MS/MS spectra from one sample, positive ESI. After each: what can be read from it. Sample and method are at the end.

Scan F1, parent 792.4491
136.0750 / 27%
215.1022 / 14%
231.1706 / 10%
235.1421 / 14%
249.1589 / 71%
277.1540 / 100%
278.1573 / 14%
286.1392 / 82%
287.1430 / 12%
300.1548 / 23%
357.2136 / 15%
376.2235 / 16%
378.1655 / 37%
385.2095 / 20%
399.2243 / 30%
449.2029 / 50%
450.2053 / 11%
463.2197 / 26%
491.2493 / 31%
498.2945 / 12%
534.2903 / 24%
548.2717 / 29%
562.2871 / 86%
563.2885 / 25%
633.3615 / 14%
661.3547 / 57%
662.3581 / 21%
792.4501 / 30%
No annotation. Observed at 3.8 min.

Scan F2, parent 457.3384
70.0660 / 3%
72.0834 / 11%
86.0972 / 81% C5H12N+
87.1010 / 6%
101.0716 / 7% C4H9N2O+
129.1077 / 3%
130.0636 / 5%
132.1067 / 3%
143.1133 / 3%
173.0922 / 5% C7H13N2O3+
183.1512 / 7%
185.1642 / 100% C10H21N2O+
186.1661 / 11%
199.1808 / 39% C11H23N2O+
200.1869 / 6%
201.1244 / 5%
211.1440 / 4%
213.1592 / 53% C11H21N2O2+
214.1674 / 4%
227.1735 / 14%
228.1819 / 3%
229.1541 / 7% C11H21N2O3+
231.1682 / 11%
245.1862 / 35% C12H25N2O3+
246.1960 / 6% C15H24N3+
326.2434 / 5% C17H32N3O3+
Ion C23H45N4O5+, likely [M+H]+ of C23H44N4O5; structure open. Estimated probability 0.97. Observed at 3.8 min.

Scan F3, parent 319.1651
106.0643 / 4% C7H8N+
120.0796 / 2%
124.0760 / 6% C7H10NO+
130.0647 / 2%
132.0803 / 4% C9H10N+
134.0602 / 23% C8H8NO+
135.0674 / 8%
136.0757 / 5% C8H10NO+
148.0757 / 100% C9H10NO+
149.0798 / 12%
166.0864 / 50% C9H12NO2+
167.0884 / 5%
176.0702 / 11% C10H10NO2+
177.0758 / 4%
194.0815 / 60% C10H12NO3+
195.0804 / 3%
259.1413 / 3%
273.1616 / 2%
Ion C17H23N2O4+, likely [M+H]+ of C17H22N2O4; structure open. Estimated probability 0.88. Observed at 3.9 min.

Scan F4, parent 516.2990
126.0216 / 100% C2H8NO3S+
133.1013 / 7% C10H13+
145.1003 / 8% C11H13+
147.1161 / 14% C11H15+
159.1163 / 24% C12H15+
161.1323 / 26% C12H17+
173.1324 / 11% C13H17+
175.1120 / 7% C12H15O+
175.1472 / 10% C13H19+
177.1274 / 8% C12H17O+
185.1321 / 9% C14H17+
199.1476 / 16% C15H19+
208.0632 / 23% C7H14NO4S+
213.1635 / 13% C16H21+
227.1430 / 8% C16H19O+
300.1259 / 9% C14H22NO4S+
309.2570 / 8% C23H33+
314.1404 / 7% C15H24NO4S+
319.2421 / 24% C24H31+
320.2450 / 7%
337.2523 / 80% C24H33O+
338.2560 / 21%
355.2632 / 31% C24H35O2+
356.2658 / 8%
462.2670 / 73% C26H40NO4S+ (loss of 3 H2O)
463.2702 / 23%
480.2775 / 27% C26H42NO5S+ (loss of 2 H2O)
481.2807 / 8%
Ion C26H46NO7S+, likely [M+H]+ of C26H45NO7S; structure open. Class: Steroids and steroid derivatives. Estimated probability 0.99. Observed at 3.9 min.
Possible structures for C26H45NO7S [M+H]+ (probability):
- taurohyocholic acid, CC(CCC(=O)NCCS(=O)(=O)O)C1CCC2C3C(O)C(O)C4CC(O)CCC4(C)C3CCC12C (30%)
- CC(CCC(=O)NCCS(=O)(=O)O)C1CCC2C3(O)CCC4CC(O)CCC4(C)C3CC(O)C12C (5%)
- CC(CCC(=O)NCCS(=O)(=O)O)C1CCC2C3CC(O)C4CC(O)CCC4(C)C3CC(O)C12C (3%)
- none of these (62%)

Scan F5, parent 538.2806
120.0818 / 2%
126.0216 / 3%
148.0035 / 100%
149.0075 / 3%
150.0003 / 5%
159.1176 / 2%
229.1530 / 2%
319.2421 / 2%
337.2505 / 4% C22H34NaO+
355.2625 / 4%
395.2569 / 7% C21H40NaO3S+
413.2655 / 5% C24H38NaO4+
462.2669 / 6% C26H40NO4S+ (loss of H5NaO3)
463.2640 / 2%
484.2517 / 17%
485.2507 / 6%
500.2151 / 4%
501.2195 / 2%
502.2608 / 26%
503.2659 / 9%
504.2581 / 4%
518.2249 / 15%
519.2319 / 5%
520.2642 / 10%
521.2741 / 5%
522.2729 / 3%
536.2355 / 16%
538.2854 / 18% C26H45NNaO7S+ (precursor)
Ion C26H45NNaO7S+, likely [M+Na]+ of C26H45NO7S; structure open. Class: Steroids and steroid derivatives. Estimated probability 0.99. Observed at 4.0 min.
Possible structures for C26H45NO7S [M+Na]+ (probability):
- taurohyocholic acid, CC(CCC(=O)NCCS(=O)(=O)O)C1CCC2C3C(O)C(O)C4CC(O)CCC4(C)C3CCC12C (30%)
- CC(CCC(=O)NCCS(=O)(=O)O)C1CCC2C3C(O)CC4CC(O)CCC4(C)C3C(O)CC12C (4%)
- CC(CCC(=O)NCCS(=O)(=O)O)C1CCC2C3CC(O)C4CC(O)CCC4(C)C3CC(O)C12C (4%)
- none of these (62%)

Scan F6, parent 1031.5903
126.0215 / 10% C2H8NO3S+
337.2520 / 7%
355.2635 / 5% C24H35O2+
462.2672 / 33% C26H40NO4S+
463.2707 / 9%
464.2696 / 3%
480.2781 / 100%
481.2808 / 29%
482.2791 / 9% C22H44NO8S+
498.2886 / 16%
499.2912 / 5%
516.2996 / 3%
1031.5890 / 4% C52H91N2O14S2+ (precursor)
Ion formula C52H91N2O14S2+; adduct and structure open. Class: Steroids and steroid derivatives. Estimated probability 1.00. Observed at 4.0 min.
Possible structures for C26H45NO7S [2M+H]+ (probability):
- taurohyocholic acid, CC(CCC(=O)NCCS(=O)(=O)O)C1CCC2C3C(O)C(O)C4CC(O)CCC4(C)C3CCC12C (30%)
- none of these (70%)

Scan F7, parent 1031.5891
337.2512 / 13%
338.2520 / 4%
420.2198 / 2%
462.2672 / 100% C26H40NO4S+
463.2695 / 34%
464.2684 / 8% C22H42NO7S+
465.2730 / 2%
480.2773 / 45% C26H42NO5S+
481.2813 / 11%
482.2737 / 5%
482.3316 / 2%
498.2881 / 34% C26H44NO6S+
499.2922 / 9%
500.2820 / 4% C29H42NO4S+
502.2628 / 2%
516.3016 / 12%
517.3034 / 5%
538.2804 / 6%
539.2921 / 3%
554.2499 / 4%
560.2642 / 3%
1031.5845 / 5% C52H91N2O14S2+ (precursor)
Ion formula C52H91N2O14S2+; adduct and structure open. Estimated probability 1.00. Observed at 4.4 min.

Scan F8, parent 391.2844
105.0701 / 13% C8H9+
107.0861 / 12% C8H11+
109.1008 / 11% C8H13+
119.0864 / 18%
121.1021 / 15%
133.1007 / 24% C10H13+
135.1164 / 28% C10H15+
145.1018 / 20% C11H13+
147.1163 / 34% C11H15+
149.1324 / 11% C11H17+
159.1166 / 54% C12H15+
161.1322 / 31% C12H17+
173.1328 / 23% C13H17+
175.1480 / 12% C13H19+
177.1269 / 15% C12H17O+
185.1327 / 12% C14H17+
187.1469 / 10% C14H19+
193.1223 / 11% C12H17O2+
195.1389 / 14%
199.1477 / 16% C15H19+
207.1389 / 10%
213.1633 / 24% C16H21+
227.1794 / 11% C17H23+
241.1945 / 9% C18H25+
254.2031 / 10% C19H26+•
337.2524 / 22% C24H33O+ (loss of 3 H2O)
355.2631 / 100% C24H35O2+ (loss of 2 H2O)
356.2675 / 19%
Ion C24H39O4+, likely [M+H]+ of C24H38O4; structure open. Class: Steroids and steroid derivatives. Estimated probability 0.81. Observed at 4.8 min.
Possible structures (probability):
- CC(CCC(=O)O)C1CCC2C3CC(=O)C4CC(O)CCC4(C)C3CCC12C as [M+H]+ (16%)
- 3beta,7beta-Dihydroxychol-5-en-24-oic Acid, CC(CCC(=O)O)C1CCC2C3C(O)C=C4CC(O)CCC4(C)C3CCC12C as [M+H]+ (6%)
- Muricholic acid, CC(CCC(=O)O)C1CCC2C3C(O)C(O)C4CC(O)CCC4(C)C3CCC12C as [M+H-H2O]+ (4%)
- 12alpha-hydroxy-3-oxo-5beta-cholan-24-oate, CC(CCC(=O)O)C1CCC2C3CCC4CC(=O)CCC4(C)C3CC(O)C12C as [M+H]+ (4%)
- none of these (70%)

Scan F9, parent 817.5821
159.1160 / 4% C12H15+
161.1314 / 2%
207.1380 / 2%
313.2153 / 3%
319.2421 / 3%
337.2519 / 10% C24H33O+
338.2546 / 3%
343.2630 / 2%
355.2632 / 100% C24H35O2+
356.2657 / 27%
357.2688 / 4%
373.2737 / 57% C24H37O3+
374.2762 / 15%
391.2852 / 3%
Ion formula C48H81O10+; adduct and structure open. Estimated probability 1.00. Observed at 4.8 min.
Possible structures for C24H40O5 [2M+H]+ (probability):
- cholic acid, CC(CCC(=O)O)C1CCC2C3C(O)CC4CC(O)CCC4(C)C3CC(O)C12C (30%)
- none of these (70%)

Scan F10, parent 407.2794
119.0862 / 13% C9H11+
145.1014 / 26% C11H13+
147.1160 / 22% C11H15+
157.1009 / 17% C12H13+
159.1168 / 19% C12H15+
161.1304 / 14%
171.1164 / 15% C13H15+
185.1319 / 13% C14H17+
197.1329 / 27% C15H17+
199.1481 / 28% C15H19+
209.1309 / 16%
211.1460 / 12%
213.1638 / 61% C16H21+
214.1662 / 12%
225.1623 / 14%
227.1437 / 19%
231.1734 / 20% C16H23O+
243.1374 / 44%
245.1537 / 18% C16H21O2+
259.1692 / 11% C17H23O2+
295.2064 / 11% C21H27O+
307.2430 / 47%
325.2523 / 29% C23H33O+ (loss of CH6O4)
335.2372 / 33% C24H31O+ (loss of H8O4)
353.2480 / 100% C24H33O2+ (loss of 3 H2O)
354.2510 / 24%
371.2570 / 44% C24H35O3+ (loss of 2 H2O)
372.2597 / 12%
[M+H]+ of 3-alpha-7-beta-12-keto (C24H38O5); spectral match. CC(CCC(=O)O)C1CCC2C3C(O)CC4CC(O)CCC4(C)C3CC(=O)C12C. Observed at 4.9 min.

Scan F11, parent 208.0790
137.0278 / 2%
149.0235 / 3%
152.0170 / 3%
165.0243 / 81% C8H7NOS+•
165.9955 / 3%
166.0275 / 8%
176.0547 / 3%
178.0313 / 34% C9H8NOS+ (loss of C2H6)
192.0473 / 12% C10H10NOS+ (loss of CH4)
193.0565 / 17%
208.0786 / 100% C11H14NOS+ (precursor)
Ion C11H14NOS+, likely [M+H]+ of C11H13NOS; structure open. Estimated probability 0.96. Observed at 5.1 min.

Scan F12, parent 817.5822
245.1531 / 2%
337.2525 / 4%
355.2633 / 100% C24H35O2+
356.2665 / 26%
357.2699 / 3%
373.2739 / 53% C24H37O3+
374.2773 / 15%
375.2806 / 2%
Ion formula C48H81O10+; adduct and structure open. Class: Steroids and steroid derivatives. Estimated probability 1.00. Observed at 5.2 min.
Possible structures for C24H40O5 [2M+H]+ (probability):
- cholic acid, CC(CCC(=O)O)C1CCC2C3C(O)CC4CC(O)CCC4(C)C3CC(O)C12C (30%)
- none of these (70%)

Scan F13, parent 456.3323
81.0698 / 2% C6H9+
85.0293 / 16% C4H5O2+
93.0718 / 3%
95.0850 / 3% C7H11+
109.1021 / 3%
119.0874 / 2%
121.1021 / 9%
133.1023 / 3%
135.1177 / 8%
137.0936 / 2%
144.1016 / 10% C7H14NO2+
145.1037 / 4%
147.1175 / 4% C11H15+
149.0950 / 3% C10H13O+
149.1321 / 6% C11H17+
161.1322 / 2% C12H17+
165.1247 / 2%
195.1388 / 3%
241.1940 / 4% C18H25+
249.2203 / 4% C17H29O+
259.2058 / 5%
277.2160 / 23% C18H29O2+
278.2178 / 6%
351.2520 / 2% C21H35O4+
361.2389 / 7%
379.2453 / 9%
380.2548 / 2%
456.3311 / 100% C25H46NO6+ (precursor)
Lipid: CAR 18:2;O2 (C25H45NO6, [M+H]+). Observed at 5.5 min.

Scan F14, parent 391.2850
107.0855 / 9% C8H11+
119.0859 / 11% C9H11+
121.1013 / 8% C9H13+
133.1009 / 8% C10H13+
145.1009 / 50% C11H13+
147.1163 / 17% C11H15+
149.1321 / 20% C11H17+
157.1016 / 8% C12H13+
159.1176 / 9% C12H15+
161.1323 / 12% C12H17+
173.1324 / 6% C13H17+
185.1322 / 7% C14H17+
187.1475 / 7% C14H19+
199.1487 / 15% C15H19+
201.1631 / 17% C15H21+
213.1633 / 15% C16H21+
215.1792 / 20% C16H23+
227.1452 / 8%
227.1783 / 13% C17H23+
245.1534 / 7% C16H21O2+
309.2577 / 100% C23H33+ (loss of CH6O4)
310.2602 / 21%
319.2419 / 9% C24H31+ (loss of H8O4)
337.2525 / 25% C24H33O+ (loss of 3 H2O)
338.2573 / 6%
355.2638 / 48% C24H35O2+ (loss of 2 H2O)
356.2679 / 15%
373.2725 / 9% C24H37O3+ (loss of H2O)
Neutral formula C24H38O4 ([M+H]+); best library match 12-Ketolithocholic acid, SMILES CC(CCC(=O)O)C1CCC2C3CCC4CC(O)CCC4(C)C3CC(=O)C12C. Compound class: Lipids and lipid-like molecules > Steroids and steroid derivatives. Observed at 5.7 min.

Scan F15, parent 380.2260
81.0713 / 3%
95.0866 / 4%
109.1004 / 3%
111.1150 / 5%
139.1124 / 10% C9H15O+
151.0750 / 100% C9H11O2+
152.0804 / 9%
177.0901 / 5% C11H13O2+
191.1060 / 25% C12H15O2+
230.1566 / 12% C12H24NOS+
Ion C21H34NO3S+, likely [M+H]+ of C21H33NO3S; structure open. Class: Benzopyrans. Estimated probability 0.91. Observed at 5.7 min.
Possible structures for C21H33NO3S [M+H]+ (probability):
- CSCCNC(=O)C(C)CCCC1(C)CCc2cc(O)c(C)c(C)c2O1 (in silico) (20%)
- none of these (80%)

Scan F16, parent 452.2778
83.0863 / 3%
95.0879 / 2%
97.0982 / 2%
121.0996 / 4%
135.1146 / 4%
137.1350 / 3%
148.0007 / 3%
149.1297 / 5%
155.0106 / 6% C3H8O5P+
173.0184 / 2%
219.2098 / 3%
280.2639 / 18% C18H34NO+
281.2661 / 4%
311.2578 / 100% C19H35O3+
312.2599 / 20%
313.2669 / 4%
Lipid: LPE 16:1 (C21H42NO7P, [M+H]+). Observed at 6.0 min.

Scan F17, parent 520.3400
86.0973 / 2%
104.1070 / 20% C5H14NO+
124.9988 / 6% C2H6O4P+
184.0729 / 100% C5H15NO4P+
185.0772 / 5%
258.1083 / 2%
337.2705 / 5%
502.3280 / 4%
520.3378 / 17% C26H51NO7P+ (precursor)
LPC 18:2, C26H50NO7P, [M+H]+; lysophosphatidylcholine by its class-specific fragments. Observed at 6.3 min.

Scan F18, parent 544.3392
86.0974 / 5%
104.1080 / 18%
124.9991 / 6% C2H6O4P+
184.0731 / 100% C5H15NO4P+
185.0751 / 7%
258.1121 / 3%
526.3282 / 4% C28H49NO6P+ (loss of H2O)
527.3328 / 2%
544.3412 / 21% C28H51NO7P+ (precursor)
lysophosphatidylcholine; LPC 20:4; C28H50NO7P; [M+H]+. Observed at 6.3 min.

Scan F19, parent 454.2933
98.9843 / 3%
155.0103 / 4%
239.2362 / 3%
282.2794 / 20% C18H36NO+
283.2828 / 4%
313.2735 / 100% C19H37O3+
314.2776 / 21%
315.2803 / 2%
LPE 16:0, C21H44NO7P, [M+H]+; lysophosphatidylethanolamine by its class-specific fragments. Observed at 6.4 min.

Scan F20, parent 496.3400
86.0971 / 4%
104.1075 / 21% C5H14NO+
125.0000 / 8% C2H6O4P+
184.0731 / 100% C5H15NO4P+
185.0764 / 6%
258.1108 / 2%
313.2726 / 6% C19H37O3+
478.3307 / 6%
479.3308 / 2%
496.3391 / 19% C24H51NO7P+ (precursor)
Level 3: LPC 16:0 | C24H50NO7P | [M+H]+. Observed at 6.5 min.

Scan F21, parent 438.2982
155.0104 / 6% C3H8O5P+
266.2838 / 100% C18H36N+
267.2872 / 23%
284.2944 / 21% C18H38NO+
285.2979 / 4%
364.2606 / 6% C18H39NO4P+ (loss of C3H6O2)
420.2883 / 5% C21H43NO5P+ (loss of H2O)
438.2979 / 9% C21H45NO6P+ (precursor)
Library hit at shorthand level: LPE O-16:1 | C21H44NO6P | [M+H]+. Observed at 6.6 min.

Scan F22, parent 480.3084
98.9852 / 3%
109.1006 / 2%
135.1164 / 2%
155.0107 / 4% C3H8O5P+
173.0232 / 2%
216.0627 / 2%
265.2529 / 3%
308.2946 / 17% C20H38NO+
309.2984 / 4%
339.2893 / 100% C21H39O3+
340.2932 / 23%
341.2946 / 4%
475.2129 / 5%
Lipid: LPE 18:1 (C23H46NO7P, [M+H]+). Observed at 6.6 min.

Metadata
Organism: Mus musculus
Mass spectrometer: impact
Study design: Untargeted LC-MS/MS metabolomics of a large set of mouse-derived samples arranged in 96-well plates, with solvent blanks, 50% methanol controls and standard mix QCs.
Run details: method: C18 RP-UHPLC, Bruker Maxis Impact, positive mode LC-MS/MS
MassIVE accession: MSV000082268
